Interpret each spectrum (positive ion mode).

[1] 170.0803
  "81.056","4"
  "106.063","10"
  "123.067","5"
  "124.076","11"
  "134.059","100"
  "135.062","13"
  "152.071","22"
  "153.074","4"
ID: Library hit: pyridoxine; C8H11NO3; [M+H]+; Cc1ncc(CO)c(CO)c1O. A positional isomer or stereoisomer could give the same spectrum. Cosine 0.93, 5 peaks. Observed at 0.3 min.
Assigned peaks: 152.071: C8H10NO2+ (H2O lost); 134.059: C8H8NO+ (2 H2O lost); 124.076: C7H10NO+ (CH2O2 lost)

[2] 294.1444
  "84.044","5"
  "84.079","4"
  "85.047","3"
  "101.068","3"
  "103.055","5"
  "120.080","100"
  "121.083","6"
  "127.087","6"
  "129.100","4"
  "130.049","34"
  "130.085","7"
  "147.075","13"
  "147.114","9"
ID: Formula C14H19N3O4, ion [M+H]+. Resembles Phe-Gln (NC(=O)CCC(NC(=O)C(N)Cc1ccccc1)C(=O)O) but not peak for peak; possibly an isomer. Class: Organic acids and derivatives / Carboxylic acids and derivatives. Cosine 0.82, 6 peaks. Observed at 0.5 min.
Assigned peaks: 130.049: C5H8NO3+ (C9H12N2O lost); 120.080: C8H10N+ (C6H10N2O4 lost); 84.044: C4H6NO+

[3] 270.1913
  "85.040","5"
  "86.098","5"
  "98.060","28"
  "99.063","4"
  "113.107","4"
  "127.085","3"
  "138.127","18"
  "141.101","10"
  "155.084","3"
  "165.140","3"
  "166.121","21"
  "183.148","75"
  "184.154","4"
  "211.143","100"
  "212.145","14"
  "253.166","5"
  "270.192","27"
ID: Ion C12H24N5O2+, likely [M+H]+ of C12H23N5O2; structure open. Class: Carboxylic acids and derivatives. Observed at 0.8 min.
Candidates for C12H23N5O2 [M+H]+, with the chance of each: 44% cyclo(L-Leu-Arg), CC(C)CC1NC(=O)C(CCCNC(=N)N)NC1=O; 7% CCC(C)C1NC(=O)C(CCCNC(=N)N)NC1=O (in silico); 49% something else
Assigned peaks: 270.192: C12H24N5O2+ precursor; 253.166: C12H21N4O2+ (NH3 lost); 211.143: C11H19N2O2+ (CH5N3 lost); 166.121: C8H14N4+•; 138.127: C9H16N+ (C3H8N4O2 lost); 98.060: C5H8NO+ (C7H16N4O lost); 85.040: C3H5N2O+ (C9H19N3O lost)

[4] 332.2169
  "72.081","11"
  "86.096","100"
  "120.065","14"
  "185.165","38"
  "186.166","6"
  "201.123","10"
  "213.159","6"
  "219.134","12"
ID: Ion C15H30N3O5+, likely [M+H]+ of C15H29N3O5; structure open. Observed at 0.9 min.
Candidates for C15H29N3O5 [M+H]+, with the chance of each: 9% Leu-Val-Thr, CC(C)CC(N)C(=O)NC(C(=O)NC(C(=O)O)C(C)O)C(C)C; 5% Val-Leu-Thr, CC(C)CC(NC(=O)C(N)C(C)C)C(=O)NC(C(=O)O)C(C)O; 4% Ile-Val-Thr, CCC(C)C(N)C(=O)NC(C(=O)NC(C(=O)O)C(C)O)C(C)C; 82% something else
Assigned peaks: 219.134: C9H19N2O4+ (C6H11NO lost); 213.159: C11H21N2O2+ (C4H9NO3 lost); 201.123: C9H17N2O3+ (C6H13NO2 lost); 185.165: C10H21N2O+ (C5H9NO4 lost); 120.065: C4H10NO3+; 86.096: C5H12N+; 72.081: C4H10N+

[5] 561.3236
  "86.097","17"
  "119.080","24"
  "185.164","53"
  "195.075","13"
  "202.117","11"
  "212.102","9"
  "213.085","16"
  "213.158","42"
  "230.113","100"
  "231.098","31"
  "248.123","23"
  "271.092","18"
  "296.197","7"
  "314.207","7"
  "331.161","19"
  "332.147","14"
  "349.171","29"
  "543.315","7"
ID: Ion C24H45N6O9+, likely [M+H]+ of C24H44N6O9; structure open. Class: Carboxylic acids and derivatives. Observed at 0.9 min.
Assigned peaks: 543.315: C24H43N6O8+ (H2O lost); 349.171: C13H25N4O7+; 331.161: C13H23N4O6+; 314.207: C15H28N3O4+; 296.197: C15H26N3O3+; 248.123: C9H18N3O5+; 230.113: C9H16N3O4+; 212.102: C9H14N3O3+; 185.164: C10H21N2O+; 86.097: C5H12N+

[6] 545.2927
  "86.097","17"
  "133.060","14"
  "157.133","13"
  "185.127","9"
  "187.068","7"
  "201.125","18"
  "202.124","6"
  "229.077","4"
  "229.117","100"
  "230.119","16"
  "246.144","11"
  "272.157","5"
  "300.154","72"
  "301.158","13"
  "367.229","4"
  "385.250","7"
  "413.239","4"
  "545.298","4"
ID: Ion C23H41N6O9+, likely [M+H]+ of C23H40N6O9; structure open. Observed at 2.9 min.
Assigned peaks: 545.298: C23H41N6O9+ precursor; 367.229: C13H31N6O6+ (C10H10O3 lost); 300.154: C13H22N3O5+; 272.157: C7H22N5O6+; 202.124: C13H16NO+; 201.125: C12H15N3+•; 157.133: C8H17N2O+; 86.097: C5H12N+

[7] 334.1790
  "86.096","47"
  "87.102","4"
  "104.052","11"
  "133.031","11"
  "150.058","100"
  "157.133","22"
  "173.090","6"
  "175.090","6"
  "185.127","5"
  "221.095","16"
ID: Ion C14H28N3O4S+, likely [M+H]+ of C14H27N3O4S; structure open. Class: Polypeptides. Observed at 3.0 min.
Candidates for C14H27N3O4S [M+H]+, with the chance of each: 50% Ile-Ala-Met, CCC(C)C(N)C(=O)NC(C)C(=O)NC(CCSC)C(=O)O; 50% something else
Assigned peaks: 221.095: C8H17N2O3S+ (C6H11NO lost); 175.090: C7H15N2OS+ (C7H13NO3 lost); 157.133: C8H17N2O+ (C6H11NO3S lost); 150.058: C5H12NO2S+ (C9H16N2O2 lost); 133.031: C5H9O2S+; 104.052: C4H10NS+; 86.096: C5H12N+

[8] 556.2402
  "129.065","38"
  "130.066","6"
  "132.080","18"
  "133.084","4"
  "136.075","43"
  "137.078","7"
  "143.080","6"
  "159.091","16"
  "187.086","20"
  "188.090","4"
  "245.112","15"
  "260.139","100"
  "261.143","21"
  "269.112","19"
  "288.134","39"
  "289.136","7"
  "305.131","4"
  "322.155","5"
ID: Ion C27H34N5O8+, likely [M+H]+ of C27H33N5O8; structure open. Class: Polypeptides. Observed at 3.4 min.
Candidates for C27H33N5O8 [M+H]+, with the chance of each: 22% CC(O)C(N)C(=O)NC(Cc1c[nH]c2ccccc12)C(=O)NC(Cc1ccc(O)cc1)C(=O)NC(CO)C(=O)O (in silico); 78% something else
Assigned peaks: 322.155: C19H20N3O2+; 305.131: C24H17+; 288.134: C15H18N3O3+; 260.139: C14H18N3O2+; 187.086: C11H11N2O+; 159.091: C10H11N2+; 136.075: C8H10NO+; 132.080: C9H10N+; 129.065: C5H9N2O2+

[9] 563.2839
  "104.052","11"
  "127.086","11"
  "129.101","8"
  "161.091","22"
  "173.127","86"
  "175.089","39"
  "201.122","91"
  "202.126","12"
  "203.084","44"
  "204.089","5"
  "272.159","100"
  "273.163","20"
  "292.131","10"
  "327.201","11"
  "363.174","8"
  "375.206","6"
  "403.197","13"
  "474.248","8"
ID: Ion C23H43N6O8S+, likely [M+H]+ of C23H42N6O8S; structure open. Class: Polypeptides. Observed at 3.4 min.
Assigned peaks: 375.206: C16H31N4O4S+ (C7H12N2O4 lost); 175.089: C7H15N2OS+; 127.086: C6H11N2O+

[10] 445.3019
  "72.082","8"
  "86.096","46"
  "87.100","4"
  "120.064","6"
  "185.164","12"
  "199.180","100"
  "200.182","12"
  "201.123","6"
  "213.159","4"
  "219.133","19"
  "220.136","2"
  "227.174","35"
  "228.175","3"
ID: Ion C21H41N4O6+, likely [M+H]+ of C21H40N4O6; structure open. Class: Polypeptides. Observed at 3.4 min.
Assigned peaks: 227.174: C12H23N2O2+; 219.133: C9H19N2O4+; 213.159: C11H21N2O2+; 201.123: C9H17N2O3+; 199.180: C11H23N2O+; 185.164: C10H21N2O+; 86.096: C5H12N+; 72.082: C4H10N+

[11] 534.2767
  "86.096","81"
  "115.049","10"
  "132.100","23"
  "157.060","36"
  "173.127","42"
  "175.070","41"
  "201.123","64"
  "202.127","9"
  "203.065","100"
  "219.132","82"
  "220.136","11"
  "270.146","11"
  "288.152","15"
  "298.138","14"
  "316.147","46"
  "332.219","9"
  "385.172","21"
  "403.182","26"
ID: Ion C22H40N5O10+, likely [M+H]+ of C22H39N5O10; structure open. Observed at 3.6 min.
Assigned peaks: 403.182: C16H27N4O8+ (C6H13NO2 lost); 385.172: C16H25N4O7+ (C6H15NO3 lost); 332.219: C15H30N3O5+; 316.147: C8H22N5O8+; 288.152: C7H22N5O7+; 201.123: C9H17N2O3+; 115.049: C4H7N2O2+; 86.096: C5H12N+

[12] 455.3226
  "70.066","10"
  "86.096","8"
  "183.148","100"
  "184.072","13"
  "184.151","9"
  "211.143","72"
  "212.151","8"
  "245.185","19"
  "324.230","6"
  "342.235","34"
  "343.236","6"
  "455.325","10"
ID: Ion C23H43N4O5+, likely [M+H]+ of C23H42N4O5; structure open. Observed at 4.3 min.
Candidates for C23H42N4O5 [M+H]+, with the chance of each: 9% CC(C)CC(N)C(=O)N1CCCC1C(=O)NC(CC(C)C)C(=O)NC(CC(C)C)C(=O)O; 4% CCC(C)C(N)C(=O)N1CCCC1C(=O)NC(C(=O)NC(C(=O)O)C(C)CC)C(C)CC (in silico); 87% something else
Assigned peaks: 455.325: C23H43N4O5+ precursor; 245.185: C12H25N2O3+; 211.143: C11H19N2O2+; 184.072: C7H10N3O3+; 183.148: C10H19N2O+; 86.096: C5H12N+; 70.066: C4H8N+

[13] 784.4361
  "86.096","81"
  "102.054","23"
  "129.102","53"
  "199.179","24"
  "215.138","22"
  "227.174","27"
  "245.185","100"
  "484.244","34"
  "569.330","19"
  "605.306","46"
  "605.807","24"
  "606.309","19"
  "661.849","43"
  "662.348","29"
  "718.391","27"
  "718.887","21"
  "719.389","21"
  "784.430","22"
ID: Unassigned. Observed at 4.6 min.

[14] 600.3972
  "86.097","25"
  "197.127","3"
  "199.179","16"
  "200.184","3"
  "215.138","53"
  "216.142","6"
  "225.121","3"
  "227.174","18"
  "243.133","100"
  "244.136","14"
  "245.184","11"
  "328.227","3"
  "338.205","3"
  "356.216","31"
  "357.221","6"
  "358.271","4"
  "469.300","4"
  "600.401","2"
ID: Ion C29H54N5O8+, likely [M+H]+ of C29H53N5O8; structure open. Observed at 4.6 min.
Assigned peaks: 600.401: C29H54N5O8+ precursor; 469.300: C23H41N4O6+ (C6H13NO2 lost); 243.133: C11H19N2O4+; 215.138: C10H19N2O3+; 86.097: C5H12N+

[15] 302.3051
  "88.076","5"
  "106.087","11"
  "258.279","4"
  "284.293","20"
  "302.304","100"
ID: Ion C18H40NO2+, likely [M+H]+ of C18H39NO2; structure open. Observed at 6.4 min.
Candidates for C18H39NO2 [M+H]+, with the chance of each: 39% 2,2'-(Tetradecylimino)diethanol, CCCCCCCCCCCCCCN(CCO)CCO; 61% something else
Assigned peaks: 302.304: C18H40NO2+ precursor; 284.293: C18H38NO+ (H2O lost); 258.279: C16H36NO+ (C2H4O lost); 106.087: C4H12NO2+ (C14H28 lost); 88.076: C4H10NO+

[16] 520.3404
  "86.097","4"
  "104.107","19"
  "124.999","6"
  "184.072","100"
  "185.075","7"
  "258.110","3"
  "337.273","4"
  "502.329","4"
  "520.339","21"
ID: [M+H]+ of LPC 18:2, C26H50NO7P (rule-based lipid annotation). Observed at 6.8 min.
Assigned peaks: 520.339: C26H51NO7P+ precursor; 337.273: C21H37O3+ (C5H14NO4P lost); 184.072: C5H15NO4P+; 124.999: C2H6O4P+; 104.107: C5H14NO+; 86.097: C5H12N+

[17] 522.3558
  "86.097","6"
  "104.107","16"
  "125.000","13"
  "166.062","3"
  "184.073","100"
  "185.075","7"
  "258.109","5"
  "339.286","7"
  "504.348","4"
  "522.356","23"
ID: Fragments are those of a lysophosphatidylcholine. Mass fits LPC 18:1, C26H52NO7P, as [M+H]+. The chain is known only by its carbons and double bonds. Observed at 7.2 min.
Assigned peaks: 522.356: C26H53NO7P+ precursor; 504.348: C26H51NO6P+ (H2O lost); 258.109: C8H21NO6P+; 184.073: C5H15NO4P+; 125.000: C2H6O4P+; 104.107: C5H14NO+; 86.097: C5H12N+

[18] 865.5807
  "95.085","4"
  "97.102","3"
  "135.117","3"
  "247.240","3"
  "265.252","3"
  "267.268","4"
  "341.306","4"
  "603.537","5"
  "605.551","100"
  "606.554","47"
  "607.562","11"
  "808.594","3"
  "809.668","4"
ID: Ion C45H86O13P+, likely [M+H]+ of C45H85O13P; structure open. Observed at 9.1 min.
Assigned peaks: 607.562: C39H75O4+; 605.551: C39H73O4+; 603.537: C39H71O4+

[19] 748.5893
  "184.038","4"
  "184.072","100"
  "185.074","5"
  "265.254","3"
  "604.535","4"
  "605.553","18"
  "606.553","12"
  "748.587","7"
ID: [M+H]+ of PC 33:0, C41H82NO8P (rule-based lipid annotation). Sum composition; the individual chains are not resolved. Observed at 9.3 min.
Assigned peaks: 748.587: C41H83NO8P+ precursor; 605.553: C39H73O4+ (C2H10NO4P lost); 184.072: C5H15NO4P+; 184.038: C4H11NO5P+

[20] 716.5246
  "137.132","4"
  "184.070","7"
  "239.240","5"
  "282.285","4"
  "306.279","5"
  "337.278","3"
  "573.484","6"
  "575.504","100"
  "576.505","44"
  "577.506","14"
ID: Ion formula C39H75NO8P+; adduct and structure open. Class: Glycerophospholipids. Observed at 9.3 min.
Assigned peaks: 575.504: C37H67O4+ (C2H8NO4P lost); 306.279: C20H36NO+

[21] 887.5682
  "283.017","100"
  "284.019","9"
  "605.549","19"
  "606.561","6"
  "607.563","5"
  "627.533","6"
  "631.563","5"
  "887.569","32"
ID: Ion C45H85NaO13P+, likely [M+Na]+ of C45H85O13P; structure open. Class: Glycerophospholipids. Observed at 9.4 min.

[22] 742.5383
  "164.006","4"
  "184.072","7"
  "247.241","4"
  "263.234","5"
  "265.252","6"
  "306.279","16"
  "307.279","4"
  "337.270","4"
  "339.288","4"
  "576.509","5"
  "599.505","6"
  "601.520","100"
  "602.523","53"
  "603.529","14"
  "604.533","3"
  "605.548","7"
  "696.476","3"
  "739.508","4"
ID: Ion formula C41H77NO8P+; adduct and structure open. Class: Glycerophospholipids. Observed at 9.6 min.
Assigned peaks: 605.548: C39H73O4+ (C2H4NO4P lost); 602.523: C39H70O4+•; 601.520: C39H69O4+ (C2H8NO4P lost); 599.505: C39H67O4+ (C2H10NO4P lost); 576.509: C33H71NO4P+ (C8H6O4 lost); 339.288: C21H39O3+; 306.279: C20H36NO+; 265.252: C18H33O+; 184.072: C5H15NO4P+

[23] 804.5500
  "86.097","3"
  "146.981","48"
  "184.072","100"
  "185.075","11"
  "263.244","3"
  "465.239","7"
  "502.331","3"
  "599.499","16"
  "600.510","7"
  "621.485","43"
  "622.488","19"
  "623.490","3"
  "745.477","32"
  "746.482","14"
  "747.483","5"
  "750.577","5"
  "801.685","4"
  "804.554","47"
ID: Ion formula C44H80NNaO8P+; adduct and structure open. Observed at 9.6 min.
Assigned peaks: 804.554: C44H80NNaO8P+ precursor; 745.477: C41H71NaO8P+ (C3H9N lost); 146.981: C2H5NaO4P+

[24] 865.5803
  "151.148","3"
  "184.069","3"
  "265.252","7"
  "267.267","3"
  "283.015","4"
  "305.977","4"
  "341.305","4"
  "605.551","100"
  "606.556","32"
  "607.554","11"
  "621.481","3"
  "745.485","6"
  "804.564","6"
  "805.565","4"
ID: Ion C45H86O13P+, likely [M+H]+ of C45H85O13P; structure open. Class: Glycerophospholipids. Observed at 9.8 min.
Assigned peaks: 745.485: C36H74O13P+ (C9H12 lost); 605.551: C39H73O4+; 265.252: C18H33O+

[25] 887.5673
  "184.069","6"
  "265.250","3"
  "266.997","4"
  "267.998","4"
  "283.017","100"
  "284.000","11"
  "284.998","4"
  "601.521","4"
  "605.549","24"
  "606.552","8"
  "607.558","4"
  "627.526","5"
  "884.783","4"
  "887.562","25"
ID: Ion C45H85NaO13P+, likely [M+Na]+ of C45H85O13P; structure open. Class: Glycerophospholipids. Observed at 9.9 min.
Assigned peaks: 887.562: C45H85NaO13P+ precursor; 601.521: C39H69O4+

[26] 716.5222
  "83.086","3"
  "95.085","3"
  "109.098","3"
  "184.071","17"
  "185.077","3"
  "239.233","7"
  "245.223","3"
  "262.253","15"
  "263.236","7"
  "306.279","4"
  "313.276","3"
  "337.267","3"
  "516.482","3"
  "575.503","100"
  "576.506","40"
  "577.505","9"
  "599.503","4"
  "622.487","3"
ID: Ion formula C39H75NO8P+; adduct and structure open. Class: Glycerophospholipids. Observed at 10.0 min.
Assigned peaks: 575.503: C37H67O4+ (C2H8NO4P lost); 263.236: C18H31O+; 262.253: C18H32N+

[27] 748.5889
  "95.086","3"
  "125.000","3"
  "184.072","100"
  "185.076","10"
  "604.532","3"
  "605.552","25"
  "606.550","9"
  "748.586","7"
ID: Lipid: PC 33:0 (C41H82NO8P, [M+H]+). Observed at 10.1 min.
Assigned peaks: 748.586: C41H83NO8P+ precursor; 605.552: C39H73O4+ (C2H10NO4P lost); 184.072: C5H15NO4P+

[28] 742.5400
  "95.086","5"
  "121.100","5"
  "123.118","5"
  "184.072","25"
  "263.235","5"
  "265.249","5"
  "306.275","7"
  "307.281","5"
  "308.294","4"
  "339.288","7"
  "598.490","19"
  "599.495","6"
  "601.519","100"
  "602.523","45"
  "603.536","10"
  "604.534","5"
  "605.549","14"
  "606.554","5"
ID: Ion formula C41H77NO8P+; adduct and structure open. Class: Glycerophospholipids. Observed at 10.1 min.
Assigned peaks: 605.549: C39H73O4+ (C2H4NO4P lost); 603.536: C39H71O4+ (C2H6NO4P lost); 601.519: C39H69O4+ (C2H8NO4P lost); 339.288: C21H39O3+; 308.294: C20H38NO+; 184.072: C5H15NO4P+; 95.086: C7H11+

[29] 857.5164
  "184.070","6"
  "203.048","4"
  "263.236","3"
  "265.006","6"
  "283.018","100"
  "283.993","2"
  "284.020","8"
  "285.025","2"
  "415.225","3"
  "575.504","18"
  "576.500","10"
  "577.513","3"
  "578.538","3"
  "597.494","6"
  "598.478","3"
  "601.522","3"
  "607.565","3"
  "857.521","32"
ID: Ion C43H79NaO13P+, likely [M+Na]+ of C43H79O13P; structure open. Observed at 10.2 min.
Assigned peaks: 857.521: C43H79NaO13P+ precursor; 597.494: C34H71NaO4P+; 283.018: C6H13NaO9P+

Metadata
Source given for the study: food fermentation metagenome
Instrument: maXis
Preparation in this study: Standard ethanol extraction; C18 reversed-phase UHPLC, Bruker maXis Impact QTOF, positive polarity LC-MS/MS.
Extract: ethanol
Method: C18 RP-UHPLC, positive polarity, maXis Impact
Food category: Infant_formula_NFS
Study: GFOP - Food - Plate18 fermentedLQ
